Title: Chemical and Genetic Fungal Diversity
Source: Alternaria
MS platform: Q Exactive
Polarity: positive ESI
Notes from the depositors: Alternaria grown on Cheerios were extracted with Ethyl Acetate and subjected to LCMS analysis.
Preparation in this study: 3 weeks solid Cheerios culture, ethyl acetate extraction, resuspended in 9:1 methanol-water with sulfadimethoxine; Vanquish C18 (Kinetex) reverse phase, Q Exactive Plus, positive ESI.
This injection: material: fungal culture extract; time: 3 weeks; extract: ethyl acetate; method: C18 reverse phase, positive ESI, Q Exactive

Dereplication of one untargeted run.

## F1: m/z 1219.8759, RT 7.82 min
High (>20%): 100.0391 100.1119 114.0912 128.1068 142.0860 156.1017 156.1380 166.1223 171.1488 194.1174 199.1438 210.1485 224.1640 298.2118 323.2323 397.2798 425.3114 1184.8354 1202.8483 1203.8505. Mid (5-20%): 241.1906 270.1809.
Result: C62H115N12O12+; most likely C62H111N11O12 as [M+NH4]+. No structure assigned. Class: Peptidomimetics.
Annotated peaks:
1202.8483 C62H112N11O12+ (loss of NH3)
1184.8354 C62H110N11O11+ (loss of H2O + NH3)
323.2323 C18H31N2O3+
298.2118 C15H28N3O3+
270.1809 C13H24N3O3+
241.1906 C13H25N2O2+
224.1640 C13H22NO2+
210.1485 C12H20NO2+
199.1438 C10H19N2O2+
194.1174 C11H16NO2+
171.1488 C9H19N2O+
166.1223 C10H16NO+
156.1380 C9H18NO+
156.1017 C8H14NO2+
142.0860 C7H12NO2+
128.1068 C7H14NO+
114.0912 C6H12NO+
100.1119 C6H14N+
100.0391 C4H6NO2+

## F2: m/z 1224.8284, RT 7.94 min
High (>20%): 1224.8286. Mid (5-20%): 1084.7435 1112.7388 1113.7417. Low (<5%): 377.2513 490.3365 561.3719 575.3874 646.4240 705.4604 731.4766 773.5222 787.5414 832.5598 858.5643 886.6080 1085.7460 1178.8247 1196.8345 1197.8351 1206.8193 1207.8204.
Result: C62H111N11NaO12+; most likely C62H111N11O12 as [M+Na]+. No structure assigned.
Annotated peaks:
1224.8286 precursor
1206.8193 C62H109N11NaO11+ (loss of H2O)
1196.8345 C61H111N11NaO11+ (loss of CO)
1178.8247 C61H109N11NaO10+ (loss of CH2O2)
1084.7435 C54H99N11NaO10+ (loss of C8H12O2)

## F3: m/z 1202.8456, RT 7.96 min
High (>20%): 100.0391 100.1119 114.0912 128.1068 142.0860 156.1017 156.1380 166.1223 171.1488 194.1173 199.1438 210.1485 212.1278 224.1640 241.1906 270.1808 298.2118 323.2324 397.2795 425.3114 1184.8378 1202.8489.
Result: C62H112N11O12+; most likely C62H111N11O12 as [M+H]+. No structure assigned. Class: Peptidomimetics.
Annotated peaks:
1202.8489 precursor
1184.8378 C62H110N11O11+ (loss of H2O)
323.2324 C18H31N2O3+
298.2118 C15H28N3O3+
270.1808 C13H24N3O3+
241.1906 C13H25N2O2+
224.1640 C13H22NO2+
212.1278 C11H18NO3+
210.1485 C12H20NO2+
199.1438 C10H19N2O2+
194.1173 C11H16NO2+
171.1488 C9H19N2O+
166.1223 C10H16NO+
156.1380 C9H18NO+
156.1017 C8H14NO2+
142.0860 C7H12NO2+
128.1068 C7H14NO+
114.0912 C6H12NO+
100.1119 C6H14N+
100.0391 C4H6NO2+

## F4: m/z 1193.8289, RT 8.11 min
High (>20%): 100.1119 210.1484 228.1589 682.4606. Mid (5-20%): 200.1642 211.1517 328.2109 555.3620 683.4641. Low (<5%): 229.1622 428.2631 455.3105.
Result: Unknown.

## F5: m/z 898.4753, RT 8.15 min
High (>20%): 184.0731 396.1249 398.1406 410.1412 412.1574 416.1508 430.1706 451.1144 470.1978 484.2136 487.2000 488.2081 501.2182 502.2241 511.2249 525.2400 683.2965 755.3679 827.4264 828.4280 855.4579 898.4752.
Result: No annotation.

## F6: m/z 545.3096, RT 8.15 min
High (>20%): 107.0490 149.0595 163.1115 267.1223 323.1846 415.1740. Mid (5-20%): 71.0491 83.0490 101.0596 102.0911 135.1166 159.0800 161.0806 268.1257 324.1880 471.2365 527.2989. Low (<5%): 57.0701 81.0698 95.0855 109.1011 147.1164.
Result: Composition C31H45O8+; not identified further. Class: Benzene and substituted derivatives.
Annotated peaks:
527.2989 C31H43O7+ (loss of H2O)
471.2365 C27H35O7+ (loss of C4H10O)
415.1740 C23H27O7+ (loss of C8H18O)
323.1846 C18H27O5+
267.1223 C14H19O5+
163.1115 C11H15O+
161.0806 C7H13O4+
159.0800 C11H11O+
149.0595 C9H9O2+
147.1164 C11H15+
135.1166 C10H15+
109.1011 C8H13+
107.0490 C7H7O+
101.0596 C5H9O2+
95.0855 C7H11+
83.0490 C5H7O+
81.0698 C6H9+
71.0491 C4H7O+
57.0701 C4H9+

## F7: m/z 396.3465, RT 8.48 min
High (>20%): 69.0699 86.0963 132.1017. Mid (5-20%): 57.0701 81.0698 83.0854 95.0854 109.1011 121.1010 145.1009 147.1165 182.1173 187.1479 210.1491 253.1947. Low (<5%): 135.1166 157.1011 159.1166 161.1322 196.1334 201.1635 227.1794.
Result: C24H46NO3+; most likely C24H45NO3 as [M+H]+. No structure assigned.
Annotated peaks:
210.1491 C12H20NO2+ (loss of C12H26O)
201.1635 C15H21+ (loss of C9H25NO3)
196.1334 C11H18NO2+
187.1479 C14H19+
182.1173 C10H16NO2+
161.1322 C12H17+
159.1166 C12H15+
157.1011 C12H13+
147.1165 C11H15+
145.1009 C11H13+
135.1166 C10H15+
132.1017 C6H14NO2+
109.1011 C8H13+
95.0854 C7H11+
86.0963 C5H12N+
83.0854 C6H11+
81.0698 C6H9+
69.0699 C5H9+
57.0701 C4H9+

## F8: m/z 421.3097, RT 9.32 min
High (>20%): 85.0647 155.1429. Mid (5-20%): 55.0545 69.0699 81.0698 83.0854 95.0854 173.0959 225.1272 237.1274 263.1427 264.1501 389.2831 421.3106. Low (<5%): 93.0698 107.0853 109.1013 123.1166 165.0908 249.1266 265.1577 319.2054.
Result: Ion formula probably C29H41O2+.
Annotated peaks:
421.3106 precursor
389.2831 C28H37O+ (loss of CH4O)
265.1577 C19H21O+ (loss of C10H20O)
263.1427 C19H19O+ (loss of C10H22O)
249.1266 C18H17O+ (loss of C11H24O)
237.1274 C17H17O+ (loss of C12H24O)
225.1272 C16H17O+ (loss of C13H24O)
173.0959 C12H13O+
155.1429 C10H19O+
123.1166 C9H15+
95.0854 C7H11+
85.0647 C5H9O+
83.0854 C6H11+
81.0698 C6H9+
69.0699 C5H9+
55.0545 C4H7+

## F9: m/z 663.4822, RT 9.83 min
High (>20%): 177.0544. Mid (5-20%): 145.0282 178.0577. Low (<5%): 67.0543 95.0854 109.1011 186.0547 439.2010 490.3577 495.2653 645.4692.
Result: C39H67O8+; most likely C39H66O8 as [M+H]+. No structure assigned.
Annotated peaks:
177.0544 C10H9O3+
145.0282 C9H5O2+
Candidates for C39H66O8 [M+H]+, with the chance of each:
COc1cc(C=CC(=O)OCCCCCCCCCCCCCCCCCCCCCCCCCC(=O)OCC(O)CO)ccc1O (0.46)
none of these (0.54)
